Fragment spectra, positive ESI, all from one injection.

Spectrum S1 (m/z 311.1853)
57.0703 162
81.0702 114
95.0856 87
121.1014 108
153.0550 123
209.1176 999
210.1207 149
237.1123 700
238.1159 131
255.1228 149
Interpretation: Best ion formula, uncertain: C17H27O5+. Retention 4.5 min.
Assigned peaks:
  m/z 57.0703 C4H9+
  m/z 81.0702 C6H9+
  m/z 95.0856 C7H11+
  m/z 121.1014 C9H13+
  m/z 153.0550 C8H9O3+
  m/z 209.1176 C12H17O3+
  m/z 237.1123 C13H17O4+ loss of C4H10O
  m/z 255.1228 C13H19O5+ loss of C4H8

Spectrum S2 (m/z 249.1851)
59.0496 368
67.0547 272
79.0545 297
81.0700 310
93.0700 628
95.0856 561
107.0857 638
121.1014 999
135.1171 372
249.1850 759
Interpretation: Ion formula C16H25O2+; adduct and structure open. Retention 3.9 min.
Assigned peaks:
  m/z 59.0496 C3H7O+
  m/z 67.0547 C5H7+
  m/z 79.0545 C6H7+
  m/z 81.0700 C6H9+
  m/z 93.0700 C7H9+
  m/z 95.0856 C7H11+
  m/z 107.0857 C8H11+
  m/z 121.1014 C9H13+
  m/z 135.1171 C10H15+
  m/z 249.1850 C16H25O2+ (precursor)

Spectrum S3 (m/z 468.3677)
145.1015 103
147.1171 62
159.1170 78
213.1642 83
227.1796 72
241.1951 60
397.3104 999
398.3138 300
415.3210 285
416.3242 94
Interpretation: Neutral formula C27H46O5 ([M+NH4]+); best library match trihydroxycholestanoic acid, SMILES CC(CCCC(C)C1CCC2C3C(O)CC4CC(O)CCC4(C)C3CC(O)C12C)C(=O)O. Class: Steroids and steroid derivatives. Retention 5.0 min.
Assigned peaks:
  m/z 145.1015 C11H13+
  m/z 147.1171 C11H15+
  m/z 159.1170 C12H15+
  m/z 213.1642 C16H21+
  m/z 227.1796 C17H23+
  m/z 241.1951 C18H25+
  m/z 397.3104 C27H41O2+ loss of H9NO3
  m/z 415.3210 C27H43O3+ loss of 2 H2O + NH3

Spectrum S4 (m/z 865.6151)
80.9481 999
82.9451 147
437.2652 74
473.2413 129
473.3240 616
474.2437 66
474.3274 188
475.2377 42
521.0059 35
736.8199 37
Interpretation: Unknown. Retention 5.0 min.

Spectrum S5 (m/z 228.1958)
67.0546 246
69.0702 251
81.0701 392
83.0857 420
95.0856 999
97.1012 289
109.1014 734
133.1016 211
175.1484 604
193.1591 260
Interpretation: Ion formula C13H26NO2+; adduct and structure open. Class: Fatty Acyls. Retention 4.5 min.
Assigned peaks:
  m/z 67.0546 C5H7+
  m/z 69.0702 C5H9+
  m/z 81.0701 C6H9+
  m/z 83.0857 C6H11+
  m/z 95.0856 C7H11+
  m/z 97.1012 C7H13+
  m/z 109.1014 C8H13+
  m/z 133.1016 C10H13+ loss of C3H13NO2
  m/z 175.1484 C13H19+ loss of 2 H2O + NH3
  m/z 193.1591 C13H21O+ loss of H2O + NH3

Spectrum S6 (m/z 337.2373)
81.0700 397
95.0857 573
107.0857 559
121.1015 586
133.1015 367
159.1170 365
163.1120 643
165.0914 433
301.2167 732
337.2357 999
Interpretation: Not annotated. Retention 4.3 min.

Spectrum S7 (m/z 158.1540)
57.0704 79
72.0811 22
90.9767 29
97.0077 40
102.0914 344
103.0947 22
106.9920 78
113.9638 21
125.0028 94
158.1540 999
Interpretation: Ion formula C9H20NO+; adduct and structure open. Retention 4.1 min.
Assigned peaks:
  m/z 57.0704 C4H9+
  m/z 72.0811 C4H10N+ loss of C5H10O
  m/z 102.0914 C5H12NO+ loss of C4H8
  m/z 158.1540 C9H20NO+ (precursor)

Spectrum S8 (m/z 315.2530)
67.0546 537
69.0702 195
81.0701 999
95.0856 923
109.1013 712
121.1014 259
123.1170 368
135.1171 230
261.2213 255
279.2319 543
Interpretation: C18H35O4+; most likely C18H34O4 as [M+H]+. No structure assigned. Retention 4.6 min.
Ranked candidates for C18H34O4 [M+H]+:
  18-hydroxy-(9,10)-epoxy-octadecanoate, O=C(O)CCCCCCCC1OC1CCCCCCCCO, p=0.10
  something else, p=0.90
Assigned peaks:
  m/z 67.0546 C5H7+
  m/z 69.0702 C5H9+
  m/z 81.0701 C6H9+
  m/z 95.0856 C7H11+
  m/z 109.1013 C8H13+
  m/z 121.1014 C9H13+
  m/z 123.1170 C9H15+
  m/z 135.1171 C10H15+
  m/z 261.2213 C18H29O+ loss of 3 H2O
  m/z 279.2319 C18H31O2+ loss of 2 H2O

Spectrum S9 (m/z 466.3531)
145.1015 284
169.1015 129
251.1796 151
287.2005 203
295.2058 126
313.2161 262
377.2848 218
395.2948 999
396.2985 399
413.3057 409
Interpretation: C27H48NO5+; most likely C27H44O5 as [M+NH4]+. No structure assigned. Class: Steroids and steroid derivatives. Retention 4.7 min.
Ranked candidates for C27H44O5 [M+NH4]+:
  3alpha,12alpha-Dihydroxy-7-oxo-5beta-cholestan-26-oic acid, CC(CCCC(C)C1CCC2C3C(=O)CC4CC(O)CCC4(C)C3CC(O)C12C)C(=O)O, p=0.15
  CC1(C)CCC(C(C)(O)C2CCC3(O)C4=CCC5CC(O)C(O)CC5(C)C4CCC23C)O1, p=0.04
  something else, p=0.81
Assigned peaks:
  m/z 145.1015 C11H13+
  m/z 169.1015 C13H13+
  m/z 251.1796 C19H23+
  m/z 377.2848 C27H37O+ loss of H11NO4
  m/z 395.2948 C27H39O2+ loss of H9NO3
  m/z 413.3057 C27H41O3+ loss of 2 H2O + NH3

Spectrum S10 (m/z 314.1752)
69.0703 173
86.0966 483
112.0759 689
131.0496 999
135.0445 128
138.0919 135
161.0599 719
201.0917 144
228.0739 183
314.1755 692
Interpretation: Ion formula C19H24NO3+; adduct and structure open. Class: Benzodioxoles. Retention 5.0 min.
Assigned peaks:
  m/z 69.0703 C5H9+
  m/z 86.0966 C5H12N+
  m/z 112.0759 C6H10NO+
  m/z 131.0496 C9H7O+
  m/z 135.0445 C8H7O2+
  m/z 138.0919 C8H12NO+
  m/z 161.0599 C10H9O2+
  m/z 201.0917 C13H13O2+
  m/z 314.1755 C19H24NO3+ (precursor)

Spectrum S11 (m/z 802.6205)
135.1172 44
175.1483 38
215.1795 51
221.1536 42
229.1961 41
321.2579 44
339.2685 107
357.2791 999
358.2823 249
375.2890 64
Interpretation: Ion formula C48H84NO8+; adduct and structure open. Another ion of the same compound would help confirm this. Retention 5.0 min.
Assigned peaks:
  m/z 135.1172 C10H15+
  m/z 215.1795 C16H23+
  m/z 221.1536 C14H21O2+
  m/z 229.1961 C17H25+
  m/z 321.2579 C24H33+
  m/z 339.2685 C24H35O+
  m/z 357.2791 C24H37O2+
  m/z 375.2890 C24H39O3+

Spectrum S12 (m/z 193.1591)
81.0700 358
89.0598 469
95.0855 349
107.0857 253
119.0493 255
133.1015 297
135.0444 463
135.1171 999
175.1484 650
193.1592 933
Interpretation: Ion formula C13H21O+; adduct and structure open. Possibly formed in the source. Retention 4.1 min.
Assigned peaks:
  m/z 81.0700 C6H9+
  m/z 95.0855 C7H11+ loss of C6H10O
  m/z 107.0857 C8H11+ loss of C5H10O
  m/z 133.1015 C10H13+ loss of C3H8O
  m/z 135.1171 C10H15+ loss of C3H6O
  m/z 175.1484 C13H19+ loss of H2O
  m/z 193.1592 C13H21O+ (precursor)

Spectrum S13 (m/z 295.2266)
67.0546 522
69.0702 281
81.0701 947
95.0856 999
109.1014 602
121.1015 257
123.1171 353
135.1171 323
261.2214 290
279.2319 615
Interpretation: Ion formula C18H31O3+; adduct and structure open. Retention 4.6 min.
Assigned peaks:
  m/z 67.0546 C5H7+
  m/z 69.0702 C5H9+
  m/z 81.0701 C6H9+
  m/z 95.0856 C7H11+
  m/z 109.1014 C8H13+
  m/z 121.1015 C9H13+
  m/z 123.1171 C9H15+
  m/z 135.1171 C10H15+

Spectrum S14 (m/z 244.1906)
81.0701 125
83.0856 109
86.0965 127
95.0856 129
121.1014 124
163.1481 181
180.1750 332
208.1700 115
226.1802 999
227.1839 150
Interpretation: C13H26NO3+; most likely C13H25NO3 as [M+H]+. No structure assigned. Class: Fatty Acyls. Retention 4.2 min.
Ranked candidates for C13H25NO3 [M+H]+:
  13-amino-13-oxotridecanoic acid, NC(=O)CCCCCCCCCCCC(=O)O (in silico), p=0.21
  something else, p=0.79
Assigned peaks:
  m/z 81.0701 C6H9+
  m/z 83.0856 C6H11+
  m/z 86.0965 C5H12N+
  m/z 95.0856 C7H11+
  m/z 121.1014 C9H13+
  m/z 163.1481 C12H19+ loss of CH7NO3
  m/z 180.1750 C12H22N+ loss of CH2O2 + H2O
  m/z 208.1700 C13H22NO+ loss of 2 H2O
  m/z 226.1802 C13H24NO2+ loss of H2O

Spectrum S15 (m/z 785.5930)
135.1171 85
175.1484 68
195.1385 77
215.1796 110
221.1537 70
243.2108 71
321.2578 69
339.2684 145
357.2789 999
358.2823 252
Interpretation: Ion formula C48H81O8+; adduct and structure open. Retention 4.9 min.
Ranked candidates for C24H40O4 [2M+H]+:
  Deoxycholic acid, CC(CCC(=O)O)C1CCC2C3CCC4CC(O)CCC4(C)C3CC(O)C12C, p=0.30
  ChenoDeoxyCholic acid, CC(CCC(=O)O)C1CCC2C3C(O)CC4CC(O)CCC4(C)C3CCC12C, p=0.13
  Hyodeoxycholic acid, CC(CCC(=O)O)C1CCC2C3CC(O)C4CC(O)CCC4(C)C3CCC12C, p=0.05
  CC(CCC(=O)O)C1CCC2C3CCC4CC(O)CCC4(C)C3C(O)CC12C, p=0.04
  1beta,3alpha-Dihydroxy-5beta-cholan-24-oic Acid, CC(CCC(=O)O)C1CCC2C3CCC4CC(O)CC(O)C4(C)C3CCC12C, p=0.03
  something else, p=0.45
Assigned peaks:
  m/z 135.1171 C10H15+
  m/z 175.1484 C13H19+
  m/z 195.1385 C12H19O2+
  m/z 215.1796 C16H23+
  m/z 221.1537 C14H21O2+
  m/z 243.2108 C18H27+
  m/z 321.2578 C24H33+
  m/z 339.2684 C24H35O+
  m/z 357.2789 C24H37O2+

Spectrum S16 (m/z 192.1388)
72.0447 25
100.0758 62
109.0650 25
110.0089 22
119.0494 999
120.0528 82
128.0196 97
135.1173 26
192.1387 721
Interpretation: Ion formula C12H18NO+; adduct and structure open. Retention 4.0 min.
Assigned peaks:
  m/z 100.0758 C5H10NO+ loss of C7H8
  m/z 119.0494 C8H7O+ loss of C4H11N
  m/z 192.1387 C12H18NO+ (precursor)

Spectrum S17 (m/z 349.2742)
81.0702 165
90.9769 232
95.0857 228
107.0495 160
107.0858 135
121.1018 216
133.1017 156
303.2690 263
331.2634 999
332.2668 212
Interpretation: Ion formula C22H37O3+; adduct and structure open. Retention 5.1 min.
Assigned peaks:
  m/z 81.0702 C6H9+
  m/z 95.0857 C7H11+
  m/z 107.0495 C7H7O+
  m/z 107.0858 C8H11+
  m/z 121.1018 C9H13+
  m/z 133.1017 C10H13+
  m/z 303.2690 C21H35O+ loss of CH2O2
  m/z 331.2634 C22H35O2+ loss of H2O

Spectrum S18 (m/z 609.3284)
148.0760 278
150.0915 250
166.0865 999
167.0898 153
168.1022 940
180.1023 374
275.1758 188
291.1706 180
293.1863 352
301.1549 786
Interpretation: C33H45N4O7+; most likely C33H44N4O7 as [M+H]+. No structure assigned. Class: Tetrapyrroles and derivatives. Retention 4.0 min.
Assigned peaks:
  m/z 148.0760 C9H10NO+
  m/z 150.0915 C9H12NO+
  m/z 166.0865 C9H12NO2+
  m/z 168.1022 C9H14NO2+
  m/z 180.1023 C10H14NO2+
  m/z 275.1758 C16H23N2O2+
  m/z 291.1706 C16H23N2O3+
  m/z 293.1863 C16H25N2O3+
  m/z 301.1549 C17H21N2O3+

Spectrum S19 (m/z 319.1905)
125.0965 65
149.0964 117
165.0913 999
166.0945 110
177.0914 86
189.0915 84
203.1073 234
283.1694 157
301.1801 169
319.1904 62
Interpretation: Ion formula C19H27O4+; adduct and structure open. Retention 4.3 min.
Assigned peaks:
  m/z 125.0965 C8H13O+
  m/z 149.0964 C10H13O+
  m/z 165.0913 C10H13O2+
  m/z 177.0914 C11H13O2+
  m/z 189.0915 C12H13O2+
  m/z 203.1073 C13H15O2+
  m/z 283.1694 C19H23O2+ loss of 2 H2O
  m/z 301.1801 C19H25O3+ loss of H2O
  m/z 319.1904 C19H27O4+ (precursor)

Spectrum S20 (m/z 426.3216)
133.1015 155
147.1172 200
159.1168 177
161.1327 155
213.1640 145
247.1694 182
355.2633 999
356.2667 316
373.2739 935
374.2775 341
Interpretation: [M+NH4]+ of C24H40O5: cholic acid, CC(CCC(=O)O)C1CCC2C3C(O)CC4CC(O)CCC4(C)C3CC(O)C12C, or an isomer much like it. Class: Steroids and steroid derivatives. Retention 4.2 min.
Ranked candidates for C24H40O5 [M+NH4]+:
  cholic acid, CC(CCC(=O)O)C1CCC2C3C(O)CC4CC(O)CCC4(C)C3CC(O)C12C, p=0.45
  Muricholic acid, CC(CCC(=O)O)C1CCC2C3C(O)C(O)C4CC(O)CCC4(C)C3CCC12C, p=0.10
  CC(CCC(=O)O)C1C(O)CC2C3C(O)CC4CCCCC4(C)C3CC(O)C21C, p=0.07
  CC(CCC(=O)O)C1CC(O)C2C3CCC4CC(O)CCC4(C)C3C(O)CC12C, p=0.05
  1,3,12-Trihydroxycholan-24-oic acid, CC(CCC(=O)O)C1CCC2C3CCC4CC(O)CC(O)C4(C)C3CC(O)C12C, p=0.04
  something else, p=0.29
Assigned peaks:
  m/z 133.1015 C10H13+
  m/z 147.1172 C11H15+
  m/z 159.1168 C12H15+
  m/z 161.1327 C12H17+
  m/z 213.1640 C16H21+
  m/z 355.2633 C24H35O2+ loss of H9NO3
  m/z 373.2739 C24H37O3+ loss of 2 H2O + NH3

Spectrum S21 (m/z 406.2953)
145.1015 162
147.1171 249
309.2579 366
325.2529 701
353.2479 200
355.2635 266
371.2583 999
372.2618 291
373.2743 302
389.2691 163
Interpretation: Ion formula C24H40NO4+; adduct and structure open. Retention 4.7 min.
Assigned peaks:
  m/z 145.1015 C11H13+
  m/z 147.1171 C11H15+
  m/z 309.2579 C23H33+ loss of CH7NO4
  m/z 325.2529 C23H33O+ loss of CH7NO3
  m/z 353.2479 C24H33O2+ loss of 2 H2O + NH3
  m/z 371.2583 C24H35O3+ loss of H2O + NH3
  m/z 389.2691 C24H37O4+ loss of NH3

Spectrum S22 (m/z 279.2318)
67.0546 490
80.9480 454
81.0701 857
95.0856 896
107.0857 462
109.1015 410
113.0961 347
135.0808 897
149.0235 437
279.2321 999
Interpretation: Ion formula C18H31O2+; adduct and structure open. Retention 4.8 min.
Assigned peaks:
  m/z 67.0546 C5H7+
  m/z 81.0701 C6H9+
  m/z 95.0856 C7H11+
  m/z 107.0857 C8H11+
  m/z 109.1015 C8H13+
  m/z 113.0961 C7H13O+
  m/z 135.0808 C9H11O+
  m/z 279.2321 C18H31O2+ (precursor)

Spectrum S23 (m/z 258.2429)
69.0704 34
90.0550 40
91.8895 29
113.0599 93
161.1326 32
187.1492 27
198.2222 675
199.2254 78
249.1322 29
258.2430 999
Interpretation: C15H32NO2+; most likely C15H31NO2 as [M+H]+. No structure assigned. Class: Carboxylic acids and derivatives. Retention 4.3 min.
Ranked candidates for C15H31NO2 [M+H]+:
  3-(dodecylamino)propanoic acid, CCCCCCCCCCCCNCCC(=O)O, p=0.48
  something else, p=0.52
Assigned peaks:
  m/z 69.0704 C5H9+
  m/z 90.0550 C3H8NO2+
  m/z 113.0599 C6H9O2+
  m/z 198.2222 C13H28N+ loss of C2H4O2
  m/z 258.2430 C15H32NO2+ (precursor)

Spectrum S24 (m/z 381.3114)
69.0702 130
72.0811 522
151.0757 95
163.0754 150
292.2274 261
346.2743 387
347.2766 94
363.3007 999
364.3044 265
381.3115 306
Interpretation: C22H41N2O3+; most likely C22H40N2O3 as [M+H]+. No structure assigned. Retention 4.1 min.
Assigned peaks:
  m/z 69.0702 C5H9+
  m/z 72.0811 C4H10N+
  m/z 151.0757 C9H11O2+
  m/z 163.0754 C10H11O2+
  m/z 292.2274 C18H30NO2+ loss of C4H11NO
  m/z 346.2743 C22H36NO2+ loss of H2O + NH3
  m/z 363.3007 C22H39N2O2+ loss of H2O
  m/z 381.3115 C22H41N2O3+ (precursor)

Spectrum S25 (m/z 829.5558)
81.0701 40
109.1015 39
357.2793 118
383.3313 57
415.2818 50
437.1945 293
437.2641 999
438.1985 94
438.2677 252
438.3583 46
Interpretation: Unassigned. Retention 4.9 min.

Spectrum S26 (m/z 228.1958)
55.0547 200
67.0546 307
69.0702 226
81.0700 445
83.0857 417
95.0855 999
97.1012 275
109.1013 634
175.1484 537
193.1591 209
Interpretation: Ion formula C13H26NO2+; adduct and structure open. Retention 4.1 min.
Assigned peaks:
  m/z 55.0547 C4H7+
  m/z 67.0546 C5H7+
  m/z 69.0702 C5H9+
  m/z 81.0700 C6H9+
  m/z 83.0857 C6H11+
  m/z 95.0855 C7H11+
  m/z 97.1012 C7H13+
  m/z 109.1013 C8H13+
  m/z 175.1484 C13H19+ loss of 2 H2O + NH3
  m/z 193.1591 C13H21O+ loss of H2O + NH3

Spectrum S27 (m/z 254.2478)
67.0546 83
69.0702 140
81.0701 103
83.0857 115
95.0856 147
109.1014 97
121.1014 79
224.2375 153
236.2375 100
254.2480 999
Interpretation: Ion formula C16H32NO+; adduct and structure open. Retention 4.4 min.
Assigned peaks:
  m/z 67.0546 C5H7+
  m/z 69.0702 C5H9+
  m/z 81.0701 C6H9+
  m/z 83.0857 C6H11+
  m/z 95.0856 C7H11+
  m/z 109.1014 C8H13+
  m/z 121.1014 C9H13+
  m/z 224.2375 C15H30N+ loss of CH2O
  m/z 236.2375 C16H30N+ loss of H2O
  m/z 254.2480 C16H32NO+ (precursor)

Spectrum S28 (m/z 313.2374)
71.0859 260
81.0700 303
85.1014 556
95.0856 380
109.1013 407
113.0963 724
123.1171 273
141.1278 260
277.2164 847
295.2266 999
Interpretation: Ion formula C18H33O4+; adduct and structure open. Retention 4.1 min.
Ranked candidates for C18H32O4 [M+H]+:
  10,12-dioxooctadecanoic acid, CCCCCCC(=O)CC(=O)CCCCCCCCC(=O)O, p=0.13
  something else, p=0.87
Assigned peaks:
  m/z 71.0859 C5H11+
  m/z 81.0700 C6H9+
  m/z 85.1014 C6H13+
  m/z 95.0856 C7H11+
  m/z 109.1013 C8H13+
  m/z 113.0963 C7H13O+
  m/z 123.1171 C9H15+
  m/z 141.1278 C9H17O+
  m/z 277.2164 C18H29O2+ loss of 2 H2O
  m/z 295.2266 C18H31O3+ loss of H2O

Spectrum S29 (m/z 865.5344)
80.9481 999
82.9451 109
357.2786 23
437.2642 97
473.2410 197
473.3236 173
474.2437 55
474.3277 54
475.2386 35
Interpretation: Not annotated. Retention 4.9 min.

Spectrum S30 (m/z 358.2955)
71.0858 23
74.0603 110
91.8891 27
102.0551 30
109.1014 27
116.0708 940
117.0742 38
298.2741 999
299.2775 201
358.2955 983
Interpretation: Ion formula C20H40NO4+; adduct and structure open. Class: Carboxylic acids and derivatives. Retention 4.8 min.
Assigned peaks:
  m/z 74.0603 C3H8NO+
  m/z 116.0708 C5H10NO2+
  m/z 298.2741 C18H36NO2+ loss of C2H4O2
  m/z 358.2955 C20H40NO4+ (precursor)

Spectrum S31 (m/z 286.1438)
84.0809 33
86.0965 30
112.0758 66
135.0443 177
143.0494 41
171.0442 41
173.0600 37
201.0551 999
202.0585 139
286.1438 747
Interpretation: Putatively Piperine (C17H19NO3, [M+H]+): O=C(C=CC=Cc1ccc2c(c1)OCO2)N1CCCCC1 Isomers are not excluded. Retention 4.6 min.
Assigned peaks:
  m/z 84.0809 C5H10N+ tetrahydropyridinium (piperidine type)
  m/z 86.0965 C5H12N+ (*N1CCCCC1)
  m/z 112.0758 C6H10NO+ (*C(=O)N1CCCCC1)
  m/z 135.0443 C8H7O2+
  m/z 143.0494 C10H7O+
  m/z 171.0442 C11H7O2+
  m/z 173.0600 C11H9O2+ (*C=CC=Cc1ccc2c(c1)OCO2)
  m/z 201.0551 C12H9O3+ (*C(=O)C=CC=Cc1ccc2c(c1)OCO2)
  m/z 286.1438 C17H20NO3+ (precursor)

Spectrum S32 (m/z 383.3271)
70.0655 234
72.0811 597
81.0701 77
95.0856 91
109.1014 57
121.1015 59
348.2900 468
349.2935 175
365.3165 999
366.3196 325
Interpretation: C22H43N2O3+; most likely C22H42N2O3 as [M+H]+. No structure assigned. Retention 3.9 min.
Assigned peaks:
  m/z 70.0655 C4H8N+
  m/z 72.0811 C4H10N+
  m/z 81.0701 C6H9+
  m/z 95.0856 C7H11+
  m/z 109.1014 C8H13+
  m/z 121.1015 C9H13+
  m/z 348.2900 C22H38NO2+ loss of H2O + NH3
  m/z 365.3165 C22H41N2O2+ loss of H2O

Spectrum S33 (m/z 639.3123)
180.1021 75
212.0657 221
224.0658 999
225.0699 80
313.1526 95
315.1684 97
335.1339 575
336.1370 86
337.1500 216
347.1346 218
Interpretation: No confident match or formula. Retention 4.4 min.

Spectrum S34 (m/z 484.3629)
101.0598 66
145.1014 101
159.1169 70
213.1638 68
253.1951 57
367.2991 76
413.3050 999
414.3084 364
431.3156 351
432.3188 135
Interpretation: C27H50NO6+; most likely C27H46O6 as [M+NH4]+. No structure assigned. Class: Steroids and steroid derivatives. Retention 4.5 min.
Ranked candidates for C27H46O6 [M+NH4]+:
  CC(CCC(O)C(C)C(=O)O)C1CCC2C3C(O)CC4CC(O)CCC4(C)C3CC(O)C12C, p=0.13
  CC(CCCC(C)(O)C(=O)O)C1CCC2C3C(O)CC4CC(O)CCC4(C)C3CC(O)C12C, p=0.11
  CC(CCC(O)C(C)C(=O)O)C1C(O)CC2C3C(O)CC4CC(O)CCC4(C)C3CCC21C, p=0.03
  something else, p=0.73
Assigned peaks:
  m/z 101.0598 C5H9O2+
  m/z 145.1014 C11H13+
  m/z 159.1169 C12H15+
  m/z 213.1638 C16H21+
  m/z 253.1951 C19H25+
  m/z 367.2991 C26H39O+
  m/z 413.3050 C27H41O3+ loss of H9NO3
  m/z 431.3156 C27H43O4+ loss of 2 H2O + NH3

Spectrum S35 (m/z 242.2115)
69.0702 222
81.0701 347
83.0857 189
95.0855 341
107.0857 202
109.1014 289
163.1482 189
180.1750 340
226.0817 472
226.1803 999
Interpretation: Ion formula C14H28NO2+; adduct and structure open. Retention 4.5 min.
Assigned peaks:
  m/z 69.0702 C5H9+
  m/z 81.0701 C6H9+
  m/z 83.0857 C6H11+
  m/z 95.0855 C7H11+
  m/z 107.0857 C8H11+
  m/z 109.1014 C8H13+
  m/z 163.1482 C12H19+ loss of C2H9NO2
  m/z 180.1750 C12H22N+ loss of C2H6O2
  m/z 226.1803 C13H24NO2+ loss of CH4

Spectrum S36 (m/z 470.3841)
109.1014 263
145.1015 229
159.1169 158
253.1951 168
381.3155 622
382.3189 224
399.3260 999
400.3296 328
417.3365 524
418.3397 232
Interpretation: C27H52NO5+; most likely C27H48O5 as [M+NH4]+. No structure assigned. Class: Steroids and steroid derivatives. Retention 4.3 min.
Ranked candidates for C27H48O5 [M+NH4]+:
  5beta-Bufol, CC(CCCC(C)(O)CO)C1CCC2C3C(O)CC4CC(O)CCC4(C)C3CC(O)C12C, p=0.14
  5b-Cholestane-3a,7a,12a,24,25-pentol, CC(CCC(O)C(C)(C)O)C1CCC2C3C(O)CC4CC(O)CCC4(C)C3CC(O)C12C, p=0.08
  5b-Cholestane-3a,7a,12a,23R,25-pentol, CC(CC(O)CC(C)(C)O)C1CCC2C3C(O)CC4CC(O)CCC4(C)C3CC(O)C12C, p=0.05
  5beta-cholestane-3alpha,7alpha,12alpha,24,26-pentol, CC(CO)C(O)CCC(C)C1CCC2C3C(O)CC4CC(O)CCC4(C)C3CC(O)C12C, p=0.04
  something else, p=0.69
Assigned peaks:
  m/z 109.1014 C8H13+
  m/z 145.1015 C11H13+
  m/z 159.1169 C12H15+
  m/z 253.1951 C19H25+
  m/z 381.3155 C27H41O+ loss of H11NO4
  m/z 399.3260 C27H43O2+ loss of H9NO3
  m/z 417.3365 C27H45O3+ loss of 2 H2O + NH3

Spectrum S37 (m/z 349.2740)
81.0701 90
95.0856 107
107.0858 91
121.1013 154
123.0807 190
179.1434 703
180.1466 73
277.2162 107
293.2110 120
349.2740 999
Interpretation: Ion formula C22H37O3+; adduct and structure open. Retention 4.4 min.
Assigned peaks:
  m/z 81.0701 C6H9+
  m/z 95.0856 C7H11+
  m/z 107.0858 C8H11+
  m/z 121.1013 C9H13+
  m/z 123.0807 C8H11O+
  m/z 179.1434 C12H19O+
  m/z 277.2162 C18H29O2+ loss of C4H8O
  m/z 293.2110 C18H29O3+ loss of C4H8
  m/z 349.2740 C22H37O3+ (precursor)

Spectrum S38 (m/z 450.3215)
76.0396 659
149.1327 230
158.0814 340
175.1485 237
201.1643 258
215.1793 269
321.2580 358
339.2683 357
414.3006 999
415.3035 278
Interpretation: [M+H]+, C26H43NO5, C12CCC(C(C)CCC(=O)NCC(=O)O)C1(C)CCC1C2C(O)CC2CC(O)CCC21C, Glycoursodeoxycholic acid [level 2] The isomer glycodeoxycholic acid (CC(CCC(=O)NCC(=O)O)C1CCC2C3CCC4CC(O)CCC4(C)C3CC(O)C12C) fits about as well. Retention 4.3 min.
Assigned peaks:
  m/z 76.0396 C2H6NO2+
  m/z 149.1327 C11H17+
  m/z 158.0814 C7H12NO3+
  m/z 175.1485 C13H19+
  m/z 201.1643 C15H21+
  m/z 215.1793 C16H23+
  m/z 321.2580 C24H33+
  m/z 339.2683 C24H35O+
  m/z 414.3006 C26H40NO3+ loss of 2 H2O
